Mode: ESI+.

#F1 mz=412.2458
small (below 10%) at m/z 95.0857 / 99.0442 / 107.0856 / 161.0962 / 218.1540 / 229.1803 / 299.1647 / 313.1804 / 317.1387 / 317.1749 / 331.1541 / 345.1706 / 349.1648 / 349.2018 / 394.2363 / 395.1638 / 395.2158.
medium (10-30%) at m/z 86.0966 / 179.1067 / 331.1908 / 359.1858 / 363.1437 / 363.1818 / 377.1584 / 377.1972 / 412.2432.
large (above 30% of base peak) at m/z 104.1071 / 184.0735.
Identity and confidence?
lysophosphatidylcholine; LPC 10:0; C18H38NO7P; [M+H]+. RT 439 s.
Peak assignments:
- 86.0966 C5H12N+
- 95.0857 C7H11+
- 99.0442 C5H7O2+
- 104.1071 C5H14NO+
- 107.0856 C8H11+
- 161.0962 C11H13O+
- 179.1067 C11H15O2+
- 184.0735 C5H15NO4P+
- 218.1540 C14H20NO+
- 229.1803 C13H25O3+
- 394.2363 C18H37NO6P+ (H2O lost)
- 412.2432 C18H39NO7P+ precursor

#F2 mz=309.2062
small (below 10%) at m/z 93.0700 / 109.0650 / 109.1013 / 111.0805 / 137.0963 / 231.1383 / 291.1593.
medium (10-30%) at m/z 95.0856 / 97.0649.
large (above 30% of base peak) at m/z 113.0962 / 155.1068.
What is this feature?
Ion formula C18H29O4+; adduct and structure open. Confidence 1.00. RT 439 s.
Peak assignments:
- 95.0856 C7H11+
- 97.0649 C6H9O+
- 111.0805 C7H11O+
- 113.0962 C7H13O+
- 155.1068 C9H15O2+

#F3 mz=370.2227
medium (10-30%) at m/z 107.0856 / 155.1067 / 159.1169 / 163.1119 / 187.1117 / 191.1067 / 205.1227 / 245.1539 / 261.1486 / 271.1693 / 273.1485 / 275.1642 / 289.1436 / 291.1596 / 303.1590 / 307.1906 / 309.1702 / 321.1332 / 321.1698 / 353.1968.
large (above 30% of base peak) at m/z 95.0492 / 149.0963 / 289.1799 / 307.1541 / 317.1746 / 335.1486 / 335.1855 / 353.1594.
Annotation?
Ion C19H32NO6+, likely [M+NH4]+ of C19H28O6; structure open. Confidence 0.93. RT 440 s.
Peak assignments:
- 95.0492 C6H7O+
- 107.0856 C8H11+
- 149.0963 C10H13O+
- 155.1067 C9H15O2+
- 159.1169 C12H15+
- 163.1119 C11H15O+
- 187.1117 C13H15O+
- 191.1067 C12H15O2+
- 205.1227 C13H17O2+
- 245.1539 C16H21O2+
- 261.1486 C16H21O3+
- 271.1693 C18H23O2+ (CH9NO4 lost)
- 273.1485 C17H21O3+ (C2H11NO3 lost)
- 275.1642 C17H23O3+ (C2H9NO3 lost)
- 289.1436 C17H21O4+ (C2H11NO2 lost)
- 289.1799 C18H25O3+ (CH7NO3 lost)
- 291.1596 C17H23O4+ (C2H9NO2 lost)
- 303.1590 C18H23O4+ (CH9NO2 lost)
- 307.1541 C17H23O5+ (C2H9NO lost)
- 307.1906 C18H27O4+ (CH5NO2 lost)
- 309.1702 C17H25O5+ (C2H7NO lost)
- 317.1746 C19H25O4+ (2 H2O + NH3 lost)
- 321.1698 C18H25O5+ (CH7NO lost)
- 335.1855 C19H27O5+ (H2O + NH3 lost)
- 353.1968 C19H29O6+ (NH3 lost)

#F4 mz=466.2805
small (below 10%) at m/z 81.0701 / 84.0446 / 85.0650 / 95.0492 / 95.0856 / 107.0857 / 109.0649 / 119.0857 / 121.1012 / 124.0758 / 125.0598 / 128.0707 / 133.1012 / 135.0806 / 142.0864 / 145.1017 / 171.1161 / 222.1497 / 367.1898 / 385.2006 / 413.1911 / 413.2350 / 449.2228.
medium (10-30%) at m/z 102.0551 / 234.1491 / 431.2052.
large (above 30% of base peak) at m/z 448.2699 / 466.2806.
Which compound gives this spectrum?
Ion formula C25H40NO7+; adduct and structure open. Confidence 1.00. RT 441 s.
Peak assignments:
- 81.0701 C6H9+
- 84.0446 C4H6NO+
- 85.0650 C5H9O+
- 95.0492 C6H7O+
- 95.0856 C7H11+
- 102.0551 C4H8NO2+
- 107.0857 C8H11+
- 109.0649 C7H9O+
- 119.0857 C9H11+
- 124.0758 C7H10NO+
- 125.0598 C7H9O2+
- 133.1012 C10H13+
- 135.0806 C9H11O+
- 142.0864 C7H12NO2+
- 145.1017 C11H13+
- 171.1161 C13H15+
- 222.1497 C13H20NO2+
- 234.1491 C14H20NO2+
- 367.1898 C23H27O4+ (C2H13NO3 lost)
- 385.2006 C23H29O5+ (C2H11NO2 lost)
- 448.2699 C25H38NO6+ (H2O lost)
- 466.2806 C25H40NO7+ precursor

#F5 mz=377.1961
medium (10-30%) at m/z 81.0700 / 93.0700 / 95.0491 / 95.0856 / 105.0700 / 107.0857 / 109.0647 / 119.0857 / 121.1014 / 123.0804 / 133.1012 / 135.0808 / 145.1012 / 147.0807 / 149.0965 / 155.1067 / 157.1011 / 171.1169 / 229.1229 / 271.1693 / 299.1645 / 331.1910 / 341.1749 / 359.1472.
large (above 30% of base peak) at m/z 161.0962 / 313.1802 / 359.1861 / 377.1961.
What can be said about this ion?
Ion formula C21H29O6+; adduct and structure open. Class: Prenol lipids. Confidence 1.00. RT 442 s.
Peak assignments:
- 81.0700 C6H9+
- 93.0700 C7H9+
- 95.0491 C6H7O+
- 95.0856 C7H11+
- 105.0700 C8H9+
- 107.0857 C8H11+
- 109.0647 C7H9O+
- 119.0857 C9H11+
- 121.1014 C9H13+
- 123.0804 C8H11O+
- 133.1012 C10H13+
- 135.0808 C9H11O+
- 145.1012 C11H13+
- 147.0807 C10H11O+
- 149.0965 C10H13O+
- 155.1067 C9H15O2+
- 157.1011 C12H13+
- 161.0962 C11H13O+
- 171.1169 C13H15+
- 229.1229 C15H17O2+
- 271.1693 C18H23O2+
- 299.1645 C19H23O3+ (C2H6O3 lost)
- 313.1802 C20H25O3+ (CH2O2 + H2O lost)
- 331.1910 C20H27O4+ (CH2O2 lost)
- 341.1749 C21H25O4+ (2 H2O lost)
- 359.1861 C21H27O5+ (H2O lost)
- 377.1961 C21H29O6+ precursor

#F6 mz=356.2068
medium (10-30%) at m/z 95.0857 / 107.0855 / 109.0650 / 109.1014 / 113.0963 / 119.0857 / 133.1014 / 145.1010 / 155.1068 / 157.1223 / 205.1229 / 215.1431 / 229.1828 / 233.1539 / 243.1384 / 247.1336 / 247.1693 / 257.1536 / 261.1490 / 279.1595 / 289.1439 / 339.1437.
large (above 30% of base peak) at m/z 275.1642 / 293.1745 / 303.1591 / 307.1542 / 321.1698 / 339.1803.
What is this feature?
Ion formula C18H30NO6+; adduct and structure open. Confidence 1.00. RT 442 s.
Peak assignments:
- 95.0857 C7H11+
- 107.0855 C8H11+
- 109.0650 C7H9O+
- 109.1014 C8H13+
- 113.0963 C7H13O+
- 119.0857 C9H11+
- 133.1014 C10H13+
- 145.1010 C11H13+
- 155.1068 C9H15O2+
- 157.1223 C9H17O2+
- 205.1229 C13H17O2+
- 215.1431 C15H19O+
- 229.1828 C16H23N+•
- 233.1539 C15H21O2+
- 243.1384 C16H19O2+
- 247.1336 C15H19O3+
- 247.1693 C16H23O2+
- 257.1536 C17H21O2+ (CH9NO4 lost)
- 261.1490 C16H21O3+ (C2H9NO3 lost)
- 275.1642 C17H23O3+ (CH7NO3 lost)
- 279.1595 C16H23O4+ (C2H7NO2 lost)
- 289.1439 C17H21O4+ (CH9NO2 lost)
- 293.1745 C17H25O4+ (CH5NO2 lost)
- 303.1591 C18H23O4+ (2 H2O + NH3 lost)
- 307.1542 C17H23O5+ (CH7NO lost)
- 321.1698 C18H25O5+ (H2O + NH3 lost)
- 339.1803 C18H27O6+ (NH3 lost)

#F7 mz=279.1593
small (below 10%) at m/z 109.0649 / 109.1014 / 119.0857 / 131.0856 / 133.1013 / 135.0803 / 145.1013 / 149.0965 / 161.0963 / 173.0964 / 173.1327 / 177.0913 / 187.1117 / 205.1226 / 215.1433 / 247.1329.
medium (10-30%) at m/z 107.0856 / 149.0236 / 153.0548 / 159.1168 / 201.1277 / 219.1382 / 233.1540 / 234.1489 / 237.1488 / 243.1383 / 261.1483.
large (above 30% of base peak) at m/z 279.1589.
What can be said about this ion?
Ion formula C16H23O4+; adduct and structure open. Confidence 0.99. RT 442 s.
Peak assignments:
- 107.0856 C8H11+
- 109.0649 C7H9O+
- 109.1014 C8H13+
- 119.0857 C9H11+
- 131.0856 C10H11+
- 133.1013 C10H13+
- 135.0803 C9H11O+
- 145.1013 C11H13+
- 149.0236 C8H5O3+
- 149.0965 C10H13O+
- 153.0548 C8H9O3+
- 159.1168 C12H15+
- 161.0963 C11H13O+
- 173.0964 C12H13O+
- 173.1327 C13H17+
- 177.0913 C11H13O2+
- 187.1117 C13H15O+ (C3H8O3 lost)
- 201.1277 C14H17O+ (C2H6O3 lost)
- 205.1226 C13H17O2+ (C3H6O2 lost)
- 215.1433 C15H19O+ (CH2O2 + H2O lost)
- 219.1382 C14H19O2+ (C2H4O2 lost)
- 233.1540 C15H21O2+ (CH2O2 lost)
- 237.1488 C14H21O3+ (C2H2O lost)
- 243.1383 C16H19O2+ (2 H2O lost)
- 247.1329 C15H19O3+ (CH4O lost)
- 261.1483 C16H21O3+ (H2O lost)
- 279.1589 C16H23O4+ precursor

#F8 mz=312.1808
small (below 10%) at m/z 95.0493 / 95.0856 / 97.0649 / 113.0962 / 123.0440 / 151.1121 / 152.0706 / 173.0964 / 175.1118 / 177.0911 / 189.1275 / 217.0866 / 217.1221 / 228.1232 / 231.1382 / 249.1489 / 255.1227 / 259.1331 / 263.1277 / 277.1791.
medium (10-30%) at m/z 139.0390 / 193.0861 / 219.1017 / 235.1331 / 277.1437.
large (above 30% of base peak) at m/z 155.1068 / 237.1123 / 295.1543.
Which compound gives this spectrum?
Ion C16H26NO5+, likely [M+NH4]+ of C16H22O5; structure open. Confidence 0.99. RT 443 s.
Peak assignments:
- 95.0493 C6H7O+
- 95.0856 C7H11+
- 97.0649 C6H9O+
- 113.0962 C7H13O+
- 139.0390 C7H7O3+
- 155.1068 C9H15O2+
- 175.1118 C12H15O+
- 177.0911 C11H13O2+
- 193.0861 C11H13O3+
- 217.0866 C13H13O3+ (C3H13NO2 lost)
- 217.1221 C14H17O2+ (C2H9NO3 lost)
- 219.1017 C13H15O3+ (C3H11NO2 lost)
- 231.1382 C15H19O2+ (CH7NO3 lost)
- 235.1331 C14H19O3+ (C2H7NO2 lost)
- 237.1123 C13H17O4+ (C3H9NO lost)
- 249.1489 C15H21O3+ (CH5NO2 lost)
- 255.1227 C13H19O5+ (C3H7N lost)
- 259.1331 C16H19O3+ (2 H2O + NH3 lost)
- 263.1277 C15H19O4+ (CH7NO lost)
- 277.1437 C16H21O4+ (H2O + NH3 lost)
- 295.1543 C16H23O5+ (NH3 lost)

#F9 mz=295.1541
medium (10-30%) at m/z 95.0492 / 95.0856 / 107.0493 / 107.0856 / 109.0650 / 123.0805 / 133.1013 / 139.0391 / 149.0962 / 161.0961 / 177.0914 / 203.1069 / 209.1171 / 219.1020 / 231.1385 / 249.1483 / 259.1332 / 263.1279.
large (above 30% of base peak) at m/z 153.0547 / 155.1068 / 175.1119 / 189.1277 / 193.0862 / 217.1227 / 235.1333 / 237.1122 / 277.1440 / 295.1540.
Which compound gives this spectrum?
Ion formula C16H23O5+; adduct and structure open. Confidence 1.00. Possibly an in-source product of F8. RT 443 s.
Peak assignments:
- 95.0492 C6H7O+
- 95.0856 C7H11+
- 107.0493 C7H7O+
- 107.0856 C8H11+
- 109.0650 C7H9O+
- 123.0805 C8H11O+
- 133.1013 C10H13+
- 139.0391 C7H7O3+
- 149.0962 C10H13O+
- 153.0547 C8H9O3+
- 155.1068 C9H15O2+
- 161.0961 C11H13O+
- 175.1119 C12H15O+
- 177.0914 C11H13O2+
- 189.1277 C13H17O+
- 193.0862 C11H13O3+
- 203.1069 C13H15O2+ (C3H8O3 lost)
- 209.1171 C12H17O3+ (C4H6O2 lost)
- 217.1227 C14H17O2+ (C2H6O3 lost)
- 219.1020 C13H15O3+ (C3H8O2 lost)
- 231.1385 C15H19O2+ (CH2O2 + H2O lost)
- 235.1333 C14H19O3+ (C2H4O2 lost)
- 237.1122 C13H17O4+ (C3H6O lost)
- 249.1483 C15H21O3+ (CH2O2 lost)
- 259.1332 C16H19O3+ (2 H2O lost)
- 263.1279 C15H19O4+ (CH4O lost)
- 277.1440 C16H21O4+ (H2O lost)
- 295.1540 C16H23O5+ precursor

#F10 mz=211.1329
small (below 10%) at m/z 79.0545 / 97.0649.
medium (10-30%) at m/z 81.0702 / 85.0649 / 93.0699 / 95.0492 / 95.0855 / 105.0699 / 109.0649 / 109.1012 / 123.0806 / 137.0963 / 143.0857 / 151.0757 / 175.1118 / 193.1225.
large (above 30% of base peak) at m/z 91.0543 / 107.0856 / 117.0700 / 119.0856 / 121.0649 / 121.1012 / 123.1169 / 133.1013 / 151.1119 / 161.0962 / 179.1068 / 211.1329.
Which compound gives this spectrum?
Ion C12H19O3+, likely [M+H]+ of C12H18O3; structure open. Confidence 0.86. RT 444 s.
Peak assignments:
- 79.0545 C6H7+
- 81.0702 C6H9+
- 85.0649 C5H9O+
- 91.0543 C7H7+
- 93.0699 C7H9+
- 95.0492 C6H7O+
- 95.0855 C7H11+
- 97.0649 C6H9O+
- 105.0699 C8H9+
- 107.0856 C8H11+
- 109.0649 C7H9O+
- 109.1012 C8H13+
- 117.0700 C9H9+ (C3H10O3 lost)
- 119.0856 C9H11+ (C3H8O3 lost)
- 121.0649 C8H9O+ (C4H10O2 lost)
- 121.1012 C9H13+ (C3H6O3 lost)
- 123.0806 C8H11O+ (C4H8O2 lost)
- 123.1169 C9H15+ (C3H4O3 lost)
- 133.1013 C10H13+ (C2H6O3 lost)
- 137.0963 C9H13O+ (C3H6O2 lost)
- 143.0857 C11H11+ (CH8O3 lost)
- 151.0757 C9H11O2+ (C3H8O lost)
- 151.1119 C10H15O+ (C2H4O2 lost)
- 161.0962 C11H13O+ (CH6O2 lost)
- 175.1118 C12H15O+ (2 H2O lost)
- 179.1068 C11H15O2+ (CH4O lost)
- 193.1225 C12H17O2+ (H2O lost)
- 211.1329 C12H19O3+ precursor

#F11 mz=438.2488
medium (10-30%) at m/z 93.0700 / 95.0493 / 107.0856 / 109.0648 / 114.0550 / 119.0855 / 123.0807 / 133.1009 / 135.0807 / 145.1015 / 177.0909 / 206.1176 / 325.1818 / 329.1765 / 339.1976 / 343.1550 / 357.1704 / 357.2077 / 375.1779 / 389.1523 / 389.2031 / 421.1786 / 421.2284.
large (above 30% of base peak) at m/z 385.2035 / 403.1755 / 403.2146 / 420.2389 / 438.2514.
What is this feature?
Ion formula C23H36NO7+; adduct and structure open. Confidence 0.96. RT 445 s.
Peak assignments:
- 93.0700 C7H9+
- 95.0493 C6H7O+
- 107.0856 C8H11+
- 109.0648 C7H9O+
- 119.0855 C9H11+
- 123.0807 C8H11O+
- 133.1009 C10H13+
- 135.0807 C9H11O+
- 145.1015 C11H13+
- 177.0909 C11H13O2+
- 206.1176 C12H16NO2+
- 343.1550 C20H23O5+ (C3H13NO2 lost)
- 357.1704 C21H25O5+ (C2H11NO2 lost)
- 420.2389 C23H34NO6+ (H2O lost)
- 438.2514 C23H36NO7+ precursor

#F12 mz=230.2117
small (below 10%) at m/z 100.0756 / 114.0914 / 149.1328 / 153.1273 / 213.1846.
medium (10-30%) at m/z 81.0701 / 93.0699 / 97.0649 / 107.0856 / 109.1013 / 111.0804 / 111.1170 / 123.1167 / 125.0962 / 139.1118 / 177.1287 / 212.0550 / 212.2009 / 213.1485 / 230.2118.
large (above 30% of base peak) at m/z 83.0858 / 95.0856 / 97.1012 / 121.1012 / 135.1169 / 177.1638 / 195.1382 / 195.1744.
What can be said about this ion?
Ion formula C13H28NO2+; adduct and structure open. Class: Fatty Acyls. Confidence 0.99. RT 445 s.
Peak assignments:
- 81.0701 C6H9+
- 83.0858 C6H11+
- 93.0699 C7H9+
- 95.0856 C7H11+
- 97.0649 C6H9O+
- 97.1012 C7H13+
- 100.0756 C5H10NO+
- 107.0856 C8H11+
- 109.1013 C8H13+
- 111.0804 C7H11O+
- 111.1170 C8H15+
- 114.0914 C6H12NO+
- 121.1012 C9H13+
- 123.1167 C9H15+
- 125.0962 C8H13O+
- 135.1169 C10H15+ (C3H13NO2 lost)
- 149.1328 C11H17+ (C2H11NO2 lost)
- 153.1273 C10H17O+ (C3H11NO lost)
- 177.1638 C13H21+ (2 H2O + NH3 lost)
- 195.1744 C13H23O+ (H2O + NH3 lost)
- 212.2009 C13H26NO+ (H2O lost)
- 213.1846 C13H25O2+ (NH3 lost)
- 230.2118 C13H28NO2+ precursor

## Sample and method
Source given for the study: Ocean Environmental Samples
Mass spectrometer: Q Exactive
Setting: ocean, CCE P2107 cruise
Method: Q Exactive
Data set: 220420 CCEP2107JA EnvMetabOrbi
